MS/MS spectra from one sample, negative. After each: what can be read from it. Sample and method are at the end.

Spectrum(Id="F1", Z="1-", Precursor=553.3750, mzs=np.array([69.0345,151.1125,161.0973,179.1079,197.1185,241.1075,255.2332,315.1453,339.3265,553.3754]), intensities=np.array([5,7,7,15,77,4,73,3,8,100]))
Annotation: Fragments: 339.3265 C22H43O2-, 255.2332 C16H31O2-, 197.1185 C11H17O3-, 179.1079 C11H15O2-. Composition C31H53O8-; not identified further. Collision energy 27.5.

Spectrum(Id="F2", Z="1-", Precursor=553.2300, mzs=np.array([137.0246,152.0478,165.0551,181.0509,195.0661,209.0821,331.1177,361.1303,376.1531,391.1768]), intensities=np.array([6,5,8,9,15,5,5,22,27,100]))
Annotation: Fragments: 391.1768 C21H27O7-, 361.1303 C19H21O7-, 195.0661 C10H11O4-, 181.0509 C9H9O4-. Ion C27H37O12-, likely [M-H]- of C27H38O12; structure open. Collision energy 27.5.

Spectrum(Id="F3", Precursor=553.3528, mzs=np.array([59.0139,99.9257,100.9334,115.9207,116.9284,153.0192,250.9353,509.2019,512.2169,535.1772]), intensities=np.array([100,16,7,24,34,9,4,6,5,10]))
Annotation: No annotation. Collision energy 27.5.

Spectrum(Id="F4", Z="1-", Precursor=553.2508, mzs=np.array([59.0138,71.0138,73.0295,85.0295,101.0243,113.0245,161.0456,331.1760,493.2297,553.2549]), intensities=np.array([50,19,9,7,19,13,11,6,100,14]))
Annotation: Peaks explained: 493.2297 C22H37O12-, 101.0243 C4H5O3-, 59.0138 C2H3O2-. Composition C24H41O14-; not identified further. Collision energy 27.5.

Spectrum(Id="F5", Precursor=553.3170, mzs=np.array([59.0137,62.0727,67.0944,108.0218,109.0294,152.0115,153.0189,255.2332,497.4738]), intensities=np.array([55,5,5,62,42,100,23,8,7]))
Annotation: No annotation. Collision energy 27.5.

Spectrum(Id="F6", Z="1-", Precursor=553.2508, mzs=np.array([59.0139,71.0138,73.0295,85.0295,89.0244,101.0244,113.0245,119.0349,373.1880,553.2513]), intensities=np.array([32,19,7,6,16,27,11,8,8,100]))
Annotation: Fragment formulas: 373.1880 C18H29O8-, 113.0245 C5H5O3-, 101.0244 C4H5O3-, 89.0244 C3H5O3-, 71.0138 C3H3O2-, 59.0139 C2H3O2-. Composition C24H41O14-; not identified further. Collision energy 27.5.

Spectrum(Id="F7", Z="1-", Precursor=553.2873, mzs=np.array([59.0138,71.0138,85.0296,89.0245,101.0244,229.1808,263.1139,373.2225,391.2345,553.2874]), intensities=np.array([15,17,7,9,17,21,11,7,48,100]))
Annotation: Fragments: 391.2345 C19H35O8-, 263.1139 C11H19O7-, 229.1808 C13H25O3-, 101.0244 C4H5O3-, 71.0138 C3H3O2-, 59.0138 C2H3O2-. Ion C25H45O13-, likely [M-H]- of C25H46O13; structure open. Collision energy 27.5.

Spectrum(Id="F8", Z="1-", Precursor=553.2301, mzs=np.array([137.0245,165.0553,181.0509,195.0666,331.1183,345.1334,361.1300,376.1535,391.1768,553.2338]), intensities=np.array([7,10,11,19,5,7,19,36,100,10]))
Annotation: Peaks explained: 391.1768 C21H27O7-, 361.1300 C19H21O7-, 195.0666 C10H11O4-, 181.0509 C9H9O4-, 165.0553 C9H9O3-, 137.0245 C7H5O3-. Ion C27H37O12-, likely [M-H]- of C27H38O12; structure open. Collision energy 27.5.

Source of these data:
Source given for the study: Coptis chinensis
Acquired on: Q Exactive
Dataset: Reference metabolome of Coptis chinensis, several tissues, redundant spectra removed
